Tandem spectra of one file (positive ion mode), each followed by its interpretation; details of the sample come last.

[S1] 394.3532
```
(64.9361 | 0.111)
(80.9485 | 0.898)
(82.9456 | 0.244)
(89.0604 | 1.000)
(96.0726 | 0.119)
(97.0056 | 0.254)
(97.0086 | 0.224)
(107.0708 | 0.140) <C4H11O3+>
(133.0863 | 0.585)
(162.1773 | 0.108)
(176.1506 | 0.109)
(177.1125 | 0.126)
(195.1230 | 0.909) <C8H19O5+>
(303.8335 | 0.123)
```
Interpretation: Likely formula C21H44O5 ([M+NH4]+, ion C21H48NO5+). Likely class: Organooxygen compounds. It comes off at 85 s. Collision energy 27.5.
Ranked candidates for C21H44O5 [M+NH4]+: 2-[2-[2-(2-tridecoxyethoxy)ethoxy]ethoxy]ethanol, CCCCCCCCCCCCCOCCOCCOCCOCCO: 23%; CCCCCCCCCCCC(C)OCCOCCOCCOCCO (in silico): 4%; something else: 73%

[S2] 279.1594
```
(57.0708 | 0.178) <C4H9+>
(80.9486 | 0.196)
(149.0236 | 1.000) <C8H5O3+>
(167.0343 | 0.053) <C8H7O4+>
(191.0707 | 0.101) <C11H11O3+>
(209.0813 | 0.177) <C11H13O4+>
```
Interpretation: Likely formula C16H22O4 ([M+H]+, ion C16H23O4+). It comes off at 87 s. Collision energy 27.5.
Ranked candidates for C16H22O4 [M+H]+: 2-O-pentan-2-yl 1-O-propyl benzene-1,2-dicarboxylate, CCCOC(=O)c1ccccc1C(=O)OC(C)CCC: 6%; Dibutyl phthalate, CCCCOC(=O)c1ccccc1C(=O)OCCCC: 4%; Diisobutyl phthalate, CC(C)COC(=O)c1ccccc1C(=O)OCC(C)C: 3%; something else: 87%

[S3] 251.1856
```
(57.0343 | 0.076) <C3H5O+>
(57.0707 | 0.047) <C4H9+>
(59.0500 | 1.000) <C3H7O+>
(80.9486 | 0.153)
(82.9456 | 0.049)
(83.0862 | 0.064) <C6H11+>
(89.0603 | 0.064) <C4H9O2+>
(97.0077 | 0.060)
(98.9848 | 0.220)
(101.0967 | 0.369) <C6H13O+>
(117.0915 | 0.214) <C6H13O2+>
(153.0702 | 0.065)
(159.0420 | 0.071)
(205.0654 | 0.065)
```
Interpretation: Likely formula C12H26O5 ([M+H]+, ion C12H27O5+). It comes off at 90 s. Collision energy 27.5.
Ranked candidates for C12H26O5 [M+H]+: Tetrapropylene glycol, CC(O)COC(C)COC(C)COC(C)CO: 31%; 1-[2-[2-(2-hydroxypropoxy)propoxy]propoxy]propan-2-ol, CC(O)COCC(C)OCC(C)OCC(C)O: 6%; 3-[3-[3-(3-hydroxypropoxy)propoxy]propoxy]propan-1-ol, OCCCOCCCOCCCOCCCO: 5%; CC(O)COC(C)COCC(C)OCC(C)O: 3%; something else: 55%

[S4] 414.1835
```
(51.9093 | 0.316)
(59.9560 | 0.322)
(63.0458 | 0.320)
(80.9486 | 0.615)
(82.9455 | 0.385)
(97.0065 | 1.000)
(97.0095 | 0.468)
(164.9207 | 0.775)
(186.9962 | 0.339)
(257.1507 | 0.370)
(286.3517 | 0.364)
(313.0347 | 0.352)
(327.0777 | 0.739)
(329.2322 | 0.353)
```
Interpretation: No annotation. It comes off at 91 s. Collision energy 27.5.

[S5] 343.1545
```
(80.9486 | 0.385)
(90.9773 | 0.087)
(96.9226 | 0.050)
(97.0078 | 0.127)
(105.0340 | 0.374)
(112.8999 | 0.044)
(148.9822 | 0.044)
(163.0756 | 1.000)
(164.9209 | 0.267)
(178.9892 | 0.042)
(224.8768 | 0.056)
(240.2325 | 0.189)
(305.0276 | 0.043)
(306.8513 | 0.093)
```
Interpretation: Unknown. It comes off at 91 s. Collision energy 27.5.

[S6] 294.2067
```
(57.0708 | 0.228) <C4H9+>
(80.9485 | 0.074)
(101.0603 | 0.054) <C5H9O2+>
(157.0497 | 0.083)
(161.0963 | 0.314) <C11H13O+>
(164.9210 | 0.042)
(165.0549 | 0.100) <C9H9O3+>
(175.1121 | 0.056) <C12H15O+>
(203.1070 | 0.470)
(221.1176 | 1.000) <C13H17O3+>
(281.1752 | 0.211)
```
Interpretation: The ion is C17H28NO3+. It comes off at 97 s. Collision energy 27.5.

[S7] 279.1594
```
(57.0708 | 0.230) <C4H9+>
(80.9486 | 0.358)
(87.0448 | 0.048) <C4H7O2+>
(97.0068 | 0.050)
(101.0603 | 0.046) <C5H9O2+>
(149.0236 | 1.000) <C8H5O3+>
(164.9208 | 0.051)
(167.0341 | 0.051) <C8H7O4+>
(191.0706 | 0.145) <C11H11O3+>
(209.0812 | 0.208) <C11H13O4+>
```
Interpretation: Likely formula C16H22O4 ([M+H]+, ion C16H23O4+). Likely class: Benzene and substituted derivatives. It comes off at 98 s. Collision energy 27.5.
Ranked candidates for C16H22O4 [M+H]+: 2-O-pentan-2-yl 1-O-propyl benzene-1,2-dicarboxylate, CCCOC(=O)c1ccccc1C(=O)OC(C)CCC: 5%; Dibutyl phthalate, CCCCOC(=O)c1ccccc1C(=O)OCCCC: 4%; Diisobutyl phthalate, CC(C)COC(=O)c1ccccc1C(=O)OCC(C)C: 3%; something else: 88%

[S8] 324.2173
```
(57.0707 | 0.270) <C4H9+>
(57.9906 | 0.180)
(74.0951 | 0.211)
(80.9485 | 0.896)
(82.9456 | 0.483)
(87.0448 | 0.261) <C4H7O2+>
(97.0068 | 0.524)
(101.0602 | 0.585) <C5H9O2+>
(113.0856 | 0.221)
(115.0757 | 0.261) <C6H11O2+>
(149.0236 | 1.000) <C8H5O3+>
(209.0812 | 0.232) <C11H13O4+>
(210.1489 | 0.279) <C12H20NO2+>
(321.1949 | 0.227)
```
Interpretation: The ion is C18H30NO4+. Likely class: Benzene and substituted derivatives. It comes off at 100 s. Collision energy 27.5.

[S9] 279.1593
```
(57.0708 | 0.193) <C4H9+>
(149.0236 | 1.000) <C8H5O3+>
(167.0342 | 0.048) <C8H7O4+>
(191.0706 | 0.113) <C11H11O3+>
(209.0812 | 0.154) <C11H13O4+>
```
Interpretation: Likely formula C16H22O4 ([M+H]+, ion C16H23O4+). It comes off at 108 s. Collision energy 27.5.
Ranked candidates for C16H22O4 [M+H]+: 2-O-pentan-2-yl 1-O-propyl benzene-1,2-dicarboxylate, CCCOC(=O)c1ccccc1C(=O)OC(C)CCC: 6%; Dibutyl phthalate, CCCCOC(=O)c1ccccc1C(=O)OCCCC: 4%; Diisobutyl phthalate, CC(C)COC(=O)c1ccccc1C(=O)OCC(C)C: 3%; something else: 87%

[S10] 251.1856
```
(57.0344 | 0.109) <C3H5O+>
(59.0500 | 1.000) <C3H7O+>
(75.0448 | 0.043) <C3H7O2+>
(80.9485 | 0.061)
(83.0862 | 0.072) <C6H11+>
(89.0603 | 0.062) <C4H9O2+>
(97.0060 | 0.099)
(98.9847 | 0.220)
(101.0966 | 0.330) <C6H13O+>
(117.0915 | 0.225) <C6H13O2+>
(149.0236 | 0.043)
(153.0700 | 0.074)
(159.0420 | 0.074)
(195.1149 | 0.063)
```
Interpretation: Likely formula C12H26O5 ([M+H]+, ion C12H27O5+). It comes off at 112 s. Collision energy 27.5.
Ranked candidates for C12H26O5 [M+H]+: Tetrapropylene glycol, CC(O)COC(C)COC(C)COC(C)CO: 31%; 1-[2-[2-(2-hydroxypropoxy)propoxy]propoxy]propan-2-ol, CC(O)COCC(C)OCC(C)OCC(C)O: 6%; 3-[3-[3-(3-hydroxypropoxy)propoxy]propoxy]propan-1-ol, OCCCOCCCOCCCOCCCO: 5%; CC(O)COC(C)COCC(C)OCC(C)O: 3%; something else: 55%

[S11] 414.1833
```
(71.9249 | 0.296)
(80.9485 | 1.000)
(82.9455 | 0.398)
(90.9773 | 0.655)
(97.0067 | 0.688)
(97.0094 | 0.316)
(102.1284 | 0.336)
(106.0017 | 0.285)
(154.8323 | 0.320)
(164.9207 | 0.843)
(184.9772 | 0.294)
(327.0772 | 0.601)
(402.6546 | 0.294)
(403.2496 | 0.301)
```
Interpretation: No annotation. It comes off at 113 s. Collision energy 27.5.

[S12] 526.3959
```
(80.9486 | 0.118)
(87.0447 | 0.120) <C4H7O2+>
(89.0603 | 0.876) <C4H9O2+>
(97.0072 | 0.371)
(103.0395 | 0.759) <C4H7O3+>
(107.0708 | 0.085) <C4H11O3+>
(131.0706 | 0.126) <C6H11O3+>
(133.0862 | 1.000) <C6H13O3+>
(147.0654 | 0.130) <C6H11O4+>
(163.0965 | 0.113) <C7H15O4+>
(175.0968 | 0.093) <C8H15O4+>
(177.1124 | 0.269) <C8H17O4+>
(229.8509 | 0.087)
(341.1819 | 0.103) <C14H29O9+>
```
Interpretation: Likely formula C26H52O9 ([M+NH4]+, ion C26H56NO9+). It comes off at 117 s. Collision energy 27.5.
Ranked candidates for C26H52O9 [M+NH4]+: CCCCCCCCCCCCOCCOCCOCCOCCOCCOCCOCC(=O)O: 17%; CCCCCCCCOCCOCCOCCOCCOCCOCCOCC(=O)OC(C)(C)C: 6%; CCCCCCCCCCCCOC(=O)COCCOCCOCCOCCOCCOCCO (in silico): 4%; something else: 73%

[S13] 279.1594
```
(57.0708 | 0.127) <C4H9+>
(80.9486 | 0.080)
(149.0237 | 1.000) <C8H5O3+>
(167.0343 | 0.048) <C8H7O4+>
(191.0706 | 0.146) <C11H11O3+>
(209.0812 | 0.197) <C11H13O4+>
```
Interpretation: Likely formula C16H22O4 ([M+H]+, ion C16H23O4+). Likely class: Benzene and substituted derivatives. It comes off at 119 s. Collision energy 27.5.
Ranked candidates for C16H22O4 [M+H]+: 2-O-pentan-2-yl 1-O-propyl benzene-1,2-dicarboxylate, CCCOC(=O)c1ccccc1C(=O)OC(C)CCC: 6%; Dibutyl phthalate, CCCCOC(=O)c1ccccc1C(=O)OCCCC: 4%; Diisobutyl phthalate, CC(C)COC(=O)c1ccccc1C(=O)OCC(C)C: 3%; something else: 87%

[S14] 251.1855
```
(57.0707 | 0.047) <C4H9+>
(59.0500 | 1.000) <C3H7O+>
(80.9485 | 0.056)
(83.0862 | 0.044) <C6H11+>
(89.0602 | 0.067) <C4H9O2+>
(98.9848 | 0.208)
(99.0811 | 0.042) <C6H11O+>
(101.0966 | 0.297) <C6H13O+>
(117.0914 | 0.215) <C6H13O2+>
(119.1070 | 0.042) <C6H15O2+>
(149.0238 | 0.048)
(153.0702 | 0.042)
(159.0423 | 0.072)
(233.0363 | 0.043)
```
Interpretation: Likely formula C12H26O5 ([M+H]+, ion C12H27O5+). Likely class: Organooxygen compounds. It comes off at 122 s. Collision energy 27.5.
Ranked candidates for C12H26O5 [M+H]+: Tetrapropylene glycol, CC(O)COC(C)COC(C)COC(C)CO: 31%; 1-[2-[2-(2-hydroxypropoxy)propoxy]propoxy]propan-2-ol, CC(O)COCC(C)OCC(C)OCC(C)O: 6%; 3-[3-[3-(3-hydroxypropoxy)propoxy]propoxy]propan-1-ol, OCCCOCCCOCCCOCCCO: 5%; CC(O)COC(C)COCC(C)OCC(C)O: 3%; something else: 55%

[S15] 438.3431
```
(65.9880 | 0.345)
(65.9899 | 0.255)
(89.0603 | 0.724) <C4H9O2+>
(103.0396 | 0.491) <C4H7O3+>
(121.0864 | 0.341) <C5H13O3+>
(131.0705 | 0.263) <C6H11O3+>
(133.0862 | 1.000) <C6H13O3+>
(147.0655 | 0.146) <C6H11O4+>
(151.0968 | 0.160) <C6H15O4+>
(164.9209 | 0.176)
(207.1231 | 0.500) <C9H19O5+>
(235.1178 | 0.161) <C10H19O6+>
(239.1489 | 0.281) <C10H23O6+>
(253.1286 | 0.306) <C10H21O7+>
```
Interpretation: Likely formula C22H44O7 ([M+NH4]+, ion C22H48NO7+). It comes off at 123 s. Collision energy 27.5.
Ranked candidates for C22H44O7 [M+NH4]+: 3,6,9,12,15-Pentaoxaheptacosanoicacid, CCCCCCCCCCCCOCCOCCOCCOCCOCC(=O)O: 15%; CCCCCCCCCCCCOC(=O)COCCOCCOCCOCCO (in silico): 4%; something else: 81%

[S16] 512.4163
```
(71.0863 | 0.047) <C5H11+>
(80.9485 | 0.044)
(89.0604 | 0.949) <C4H9O2+>
(97.0058 | 0.063)
(97.0090 | 0.057)
(107.0709 | 0.092) <C4H11O3+>
(133.0862 | 1.000) <C6H13O3+>
(149.1175 | 0.103) <C7H17O3+>
(164.9209 | 0.051)
(177.1125 | 0.253) <C8H17O4+>
(327.2019 | 0.235) <C14H31O8+>
```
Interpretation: Likely formula C26H54O8 ([M+NH4]+, ion C26H58NO8+). Likely class: Organooxygen compounds. It comes off at 125 s. Collision energy 27.5.
Ranked candidates for C26H54O8 [M+NH4]+: Dodecylheptaglycol, CCCCCCCCCCCCOCCOCCOCCOCCOCCOCCOCCO: 32%; CCCCCCCCCCC(C)OCCOCCOCCOCCOCCOCCOCCO (in silico): 4%; something else: 64%

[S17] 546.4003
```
(71.0863 | 0.319) <C5H11+>
(80.9485 | 0.153)
(85.1019 | 0.179) <C6H13+>
(87.0447 | 0.192) <C4H7O2+>
(89.0604 | 1.000)
(90.9775 | 0.114)
(97.0078 | 0.204)
(121.0653 | 0.245) <C8H9O+>
(133.0862 | 0.973)
(147.0806 | 0.145) <C10H11O+>
(165.0912 | 0.389) <C10H13O2+>
(177.1121 | 0.111)
(247.2065 | 0.509) <C17H27O+>
(291.2325 | 0.521) <C19H31O2+>
```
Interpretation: Likely formula C29H52O8 ([M+NH4]+, ion C29H56NO8+). It comes off at 129 s. Collision energy 27.5.
Ranked candidates for C29H52O8 [M+NH4]+: CCCCCCCCCc1ccc(OCCOCCOCCOCCOCCOCCOCCO)cc1: 49%; CCCCCCC(C)(C)c1ccc(OCCOCCOCCOCCOCCOCCOCCO)cc1: 6%; CCC(C)CCC(CC)c1ccc(OCCOCCOCCOCCOCCOCCOCCO)cc1: 5%; CC(C)CCCCCCc1ccc(OCCOCCOCCOCCOCCOCCOCCO)cc1: 3%; something else: 37%

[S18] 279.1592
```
(57.0708 | 0.183) <C4H9+>
(80.9485 | 0.177)
(149.0236 | 1.000) <C8H5O3+>
(167.0341 | 0.056) <C8H7O4+>
(191.0706 | 0.143) <C11H11O3+>
(209.0812 | 0.212) <C11H13O4+>
```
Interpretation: Likely formula C16H22O4 ([M+H]+, ion C16H23O4+). Likely class: Benzene and substituted derivatives. It comes off at 130 s. Collision energy 27.5.
Ranked candidates for C16H22O4 [M+H]+: 2-O-pentan-2-yl 1-O-propyl benzene-1,2-dicarboxylate, CCCOC(=O)c1ccccc1C(=O)OC(C)CCC: 6%; Dibutyl phthalate, CCCCOC(=O)c1ccccc1C(=O)OCCCC: 4%; Diisobutyl phthalate, CC(C)COC(=O)c1ccccc1C(=O)OCC(C)C: 3%; something else: 87%

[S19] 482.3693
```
(80.9486 | 0.099)
(87.0447 | 0.148) <C4H7O2+>
(89.0604 | 0.922) <C4H9O2+>
(103.0395 | 0.540) <C4H7O3+>
(131.0705 | 0.186) <C6H11O3+>
(133.0862 | 1.000) <C6H13O3+>
(147.0654 | 0.127) <C6H11O4+>
(149.1174 | 0.139) <C7H17O3+>
(163.0968 | 0.167) <C7H15O4+>
(175.0967 | 0.144) <C8H15O4+>
(177.1123 | 0.339) <C8H17O4+>
(283.1753 | 0.174) <C12H27O7+>
(297.1545 | 0.228) <C12H25O8+>
(306.8526 | 0.100)
```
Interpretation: Likely formula C24H48O8 ([M+NH4]+, ion C24H52NO8+). Likely class: Carboxylic acids and derivatives. It comes off at 130 s. Collision energy 27.5.
Ranked candidates for C24H48O8 [M+NH4]+: 3,6,9,12,15,18-Hexaoxatriacontanoic acid, CCCCCCCCCCCCOCCOCCOCCOCCOCCOCC(=O)O: 16%; CCCCCCCCCCCCOC(=O)COCCOCCOCCOCCOCCO (in silico): 8%; something else: 76%

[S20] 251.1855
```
(57.0344 | 0.080) <C3H5O+>
(59.0500 | 1.000) <C3H7O+>
(83.0862 | 0.064) <C6H11+>
(89.0603 | 0.061) <C4H9O2+>
(97.0068 | 0.049)
(98.9847 | 0.205)
(101.0966 | 0.266) <C6H13O+>
(117.0914 | 0.232) <C6H13O2+>
(153.0701 | 0.069)
(159.0418 | 0.057)
(177.1280 | 0.041)
```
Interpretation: Likely formula C12H26O5 ([M+H]+, ion C12H27O5+). Likely class: Organooxygen compounds. It comes off at 133 s. Collision energy 27.5.
Ranked candidates for C12H26O5 [M+H]+: Tetrapropylene glycol, CC(O)COC(C)COC(C)COC(C)CO: 31%; 1-[2-[2-(2-hydroxypropoxy)propoxy]propoxy]propan-2-ol, CC(O)COCC(C)OCC(C)OCC(C)O: 6%; 3-[3-[3-(3-hydroxypropoxy)propoxy]propoxy]propan-1-ol, OCCCOCCCOCCCOCCCO: 5%; CC(O)COC(C)COCC(C)OCC(C)O: 3%; something else: 55%

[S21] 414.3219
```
(57.0708 | 0.199) <C4H9+>
(71.0863 | 0.763) <C5H11+>
(80.9485 | 0.420)
(82.9455 | 0.191)
(89.0603 | 0.463)
(90.9773 | 0.414)
(97.0087 | 0.174)
(121.0651 | 0.652) <C8H9O+>
(133.0863 | 0.365)
(165.0916 | 0.556) <C10H13O2+>
(209.1176 | 0.223) <C12H17O3+>
(220.9348 | 0.338)
(271.1546 | 1.000) <C14H23O5+>
(327.0786 | 0.200)
```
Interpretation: Likely formula C23H40O5 ([M+NH4]+, ion C23H44NO5+). It comes off at 139 s. Collision energy 27.5.
Ranked candidates for C23H40O5 [M+NH4]+: CCCCCCC(C)(C)c1ccc(OCCOCCOCCOCCO)cc1: 30%; nonoxynol 4, CCCCCCCCCc1ccc(OCCOCCOCCOCCO)cc1: 19%; something else: 51%

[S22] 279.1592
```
(57.0708 | 0.165) <C4H9+>
(80.9486 | 0.192)
(149.0237 | 1.000) <C8H5O3+>
(167.0341 | 0.050) <C8H7O4+>
(191.0706 | 0.149) <C11H11O3+>
(209.0812 | 0.193) <C11H13O4+>
```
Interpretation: Likely formula C16H22O4 ([M+H]+, ion C16H23O4+). Likely class: Benzene and substituted derivatives. It comes off at 141 s. Collision energy 27.5.
Ranked candidates for C16H22O4 [M+H]+: 2-O-pentan-2-yl 1-O-propyl benzene-1,2-dicarboxylate, CCCOC(=O)c1ccccc1C(=O)OC(C)CCC: 6%; Dibutyl phthalate, CCCCOC(=O)c1ccccc1C(=O)OCCCC: 4%; Diisobutyl phthalate, CC(C)COC(=O)c1ccccc1C(=O)OCC(C)C: 3%; something else: 87%

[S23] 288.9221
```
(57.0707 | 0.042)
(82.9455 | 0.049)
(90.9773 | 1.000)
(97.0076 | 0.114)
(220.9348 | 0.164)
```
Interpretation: Not annotated. It comes off at 142 s. Collision energy 27.5.

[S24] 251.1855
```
(57.0344 | 0.054) <C3H5O+>
(57.0707 | 0.040) <C4H9+>
(59.0500 | 1.000) <C3H7O+>
(83.0862 | 0.053) <C6H11+>
(97.0072 | 0.104)
(98.9848 | 0.237)
(101.0967 | 0.291) <C6H13O+>
(117.0914 | 0.203) <C6H13O2+>
(153.0703 | 0.091)
(233.0366 | 0.046)
```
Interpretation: Likely formula C12H26O5 ([M+H]+, ion C12H27O5+). It comes off at 144 s. Collision energy 27.5.
Ranked candidates for C12H26O5 [M+H]+: Tetrapropylene glycol, CC(O)COC(C)COC(C)COC(C)CO: 31%; 1-[2-[2-(2-hydroxypropoxy)propoxy]propoxy]propan-2-ol, CC(O)COCC(C)OCC(C)OCC(C)O: 6%; 3-[3-[3-(3-hydroxypropoxy)propoxy]propoxy]propan-1-ol, OCCCOCCCOCCCOCCCO: 5%; CC(O)COC(C)COCC(C)OCC(C)O: 3%; something else: 55%

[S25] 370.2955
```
(57.0707 | 0.283) <C4H9+>
(71.0863 | 0.824) <C5H11+>
(80.9485 | 0.317)
(85.1018 | 0.324) <C6H13+>
(89.0603 | 0.402)
(90.9772 | 0.213)
(97.0062 | 0.183)
(121.0652 | 0.683) <C8H9O+>
(133.0863 | 0.260)
(139.0754 | 0.186) <C8H11O2+>
(164.9209 | 0.586)
(165.0914 | 0.808) <C10H13O2+>
(227.1281 | 1.000) <C12H19O4+>
(328.0818 | 0.780)
```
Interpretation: Likely formula C21H36O4 ([M+NH4]+, ion C21H40NO4+). It comes off at 144 s. Collision energy 27.5.
Ranked candidates for C21H36O4 [M+NH4]+: CCCCCCC(C)(C)c1ccc(OCCOCCOCCO)cc1: 30%; something else: 70%

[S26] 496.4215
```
(53.9303 | 0.102)
(66.0337 | 1.000)
(89.0604 | 0.795)
(97.0075 | 0.451)
(133.0862 | 0.769)
(149.1176 | 0.139) <C7H17O3+>
(164.9206 | 0.214)
(167.9439 | 0.102)
(177.1127 | 0.243)
(243.8915 | 0.099)
(283.1759 | 0.268) <C12H27O7+>
(306.9459 | 0.118)
(314.1450 | 0.111)
(329.0950 | 0.128)
```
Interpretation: The ion is C26H58NO7+. It comes off at 145 s. Collision energy 27.5.

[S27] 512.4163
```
(71.0863 | 0.044) <C5H11+>
(80.9485 | 0.053)
(89.0604 | 0.961) <C4H9O2+>
(97.0076 | 0.149)
(107.0709 | 0.087) <C4H11O3+>
(133.0862 | 1.000) <C6H13O3+>
(149.1177 | 0.155) <C7H17O3+>
(164.9208 | 0.060)
(177.1125 | 0.380) <C8H17O4+>
(327.2025 | 0.205) <C14H31O8+>
(330.2783 | 0.045)
(420.6684 | 0.046)
```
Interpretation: Likely formula C26H54O8 ([M+NH4]+, ion C26H58NO8+). It comes off at 146 s. Collision energy 27.5.
Ranked candidates for C26H54O8 [M+NH4]+: Dodecylheptaglycol, CCCCCCCCCCCCOCCOCCOCCOCCOCCOCCOCCO: 32%; CCCCCCCCCCC(C)OCCOCCOCCOCCOCCOCCOCCO (in silico): 4%; something else: 64%

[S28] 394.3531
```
(80.9486 | 0.444)
(82.9455 | 0.102)
(85.1017 | 0.098) <C6H13+>
(89.0604 | 0.974)
(90.9771 | 0.099)
(97.0059 | 0.241)
(107.0708 | 0.181) <C4H11O3+>
(133.0863 | 0.983)
(149.1176 | 0.127) <C7H17O3+>
(164.9210 | 0.110)
(177.1125 | 0.101)
(195.1230 | 1.000) <C8H19O5+>
(227.2007 | 0.150)
(377.2627 | 0.163)
```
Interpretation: Likely formula C21H44O5 ([M+NH4]+, ion C21H48NO5+). It comes off at 150 s. Collision energy 27.5.
Ranked candidates for C21H44O5 [M+NH4]+: 2-[2-[2-(2-tridecoxyethoxy)ethoxy]ethoxy]ethanol, CCCCCCCCCCCCCOCCOCCOCCOCCO: 23%; CCCCCCCCCCCC(C)OCCOCCOCCOCCO (in silico): 4%; something else: 73%

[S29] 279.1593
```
(57.0707 | 0.207) <C4H9+>
(80.9485 | 0.230)
(149.0236 | 1.000) <C8H5O3+>
(167.0342 | 0.059) <C8H7O4+>
(191.0706 | 0.161) <C11H11O3+>
(209.0811 | 0.205) <C11H13O4+>
```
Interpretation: Likely formula C16H22O4 ([M+H]+, ion C16H23O4+). It comes off at 152 s. Collision energy 27.5.
Ranked candidates for C16H22O4 [M+H]+: 2-O-pentan-2-yl 1-O-propyl benzene-1,2-dicarboxylate, CCCOC(=O)c1ccccc1C(=O)OC(C)CCC: 6%; Dibutyl phthalate, CCCCOC(=O)c1ccccc1C(=O)OCCCC: 4%; Diisobutyl phthalate, CC(C)COC(=O)c1ccccc1C(=O)OCC(C)C: 3%; something else: 87%

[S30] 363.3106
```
(57.0707 | 0.151) <C4H9+>
(80.9485 | 0.139)
(89.0603 | 1.000)
(90.9773 | 0.674)
(97.0080 | 0.092)
(107.0708 | 0.168) <C4H11O3+>
(133.0862 | 0.666)
(149.1175 | 0.085) <C7H17O3+>
(151.0968 | 0.126) <C6H15O4+>
(158.9644 | 0.228)
(164.9207 | 0.217)
(177.1124 | 0.140)
(195.1233 | 0.602) <C8H19O5+>
(251.0467 | 0.293)
```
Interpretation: Likely formula C20H42O5 ([M+H]+, ion C20H43O5+). Likely class: Organooxygen compounds. It comes off at 152 s. Collision energy 27.5.
Ranked candidates for C20H42O5 [M+H]+: 3,6,9,12-Tetraoxatetracosan-1-ol, CCCCCCCCCCCCOCCOCCOCCOCCO: 30%; 2-[2-[2-[2-(3-methylundecoxy)ethoxy]ethoxy]ethoxy]ethanol, CCCCCCCCC(C)CCOCCOCCOCCOCCO: 3%; 2-[2-[2-(2-dodecan-2-yloxyethoxy)ethoxy]ethoxy]ethanol, CCCCCCCCCCC(C)OCCOCCOCCOCCO: 3%; something else: 64%

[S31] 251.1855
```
(57.0343 | 0.069) <C3H5O+>
(59.0500 | 1.000) <C3H7O+>
(89.0603 | 0.053) <C4H9O2+>
(98.9848 | 0.269)
(101.0967 | 0.333) <C6H13O+>
(117.0915 | 0.212) <C6H13O2+>
(153.0700 | 0.076)
```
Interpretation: Likely formula C12H26O5 ([M+H]+, ion C12H27O5+). It comes off at 155 s. Collision energy 27.5.
Ranked candidates for C12H26O5 [M+H]+: Tetrapropylene glycol, CC(O)COC(C)COC(C)COC(C)CO: 31%; 1-[2-[2-(2-hydroxypropoxy)propoxy]propoxy]propan-2-ol, CC(O)COCC(C)OCC(C)OCC(C)O: 6%; 3-[3-[3-(3-hydroxypropoxy)propoxy]propoxy]propan-1-ol, OCCCOCCCOCCCOCCCO: 5%; CC(O)COC(C)COCC(C)OCC(C)O: 3%; something else: 55%

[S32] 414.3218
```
(57.0708 | 0.316) <C4H9+>
(71.0863 | 0.765) <C5H11+>
(80.9485 | 0.251)
(85.1019 | 0.505) <C6H13+>
(89.0603 | 0.769)
(90.9774 | 0.220)
(121.0652 | 0.848) <C8H9O+>
(133.0862 | 0.689)
(165.0914 | 0.862) <C10H13O2+>
(209.1176 | 0.275) <C12H17O3+>
(220.9352 | 0.188)
(271.1544 | 1.000) <C14H23O5+>
(291.2328 | 0.180)
(327.0779 | 0.238)
```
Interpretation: Likely formula C23H40O5 ([M+NH4]+, ion C23H44NO5+). It comes off at 159 s. Collision energy 27.5.
Ranked candidates for C23H40O5 [M+NH4]+: CCCCCCC(C)(C)c1ccc(OCCOCCOCCOCCO)cc1: 30%; something else: 70%

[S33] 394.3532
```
(57.0707 | 0.122) <C4H9+>
(71.0863 | 0.104) <C5H11+>
(80.9485 | 0.423)
(82.9455 | 0.109)
(89.0604 | 0.726)
(97.0075 | 0.210)
(107.0707 | 0.132) <C4H11O3+>
(133.0863 | 0.757)
(149.1177 | 0.099) <C7H17O3+>
(151.0968 | 0.123) <C6H15O4+>
(177.1125 | 0.127)
(195.1231 | 1.000) <C8H19O5+>
(234.9487 | 0.082)
(292.1456 | 0.082)
```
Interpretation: Likely formula C21H44O5 ([M+NH4]+, ion C21H48NO5+). Likely class: Organooxygen compounds. It comes off at 160 s. Collision energy 27.5.
Ranked candidates for C21H44O5 [M+NH4]+: 2-[2-[2-(2-tridecoxyethoxy)ethoxy]ethoxy]ethanol, CCCCCCCCCCCCCOCCOCCOCCOCCO: 23%; CCCCCCCCCCCC(C)OCCOCCOCCOCCO (in silico): 4%; something else: 73%

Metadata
Mass spectrometer: Thermo Q Exactive Orbitrap
Run type: blank
Method: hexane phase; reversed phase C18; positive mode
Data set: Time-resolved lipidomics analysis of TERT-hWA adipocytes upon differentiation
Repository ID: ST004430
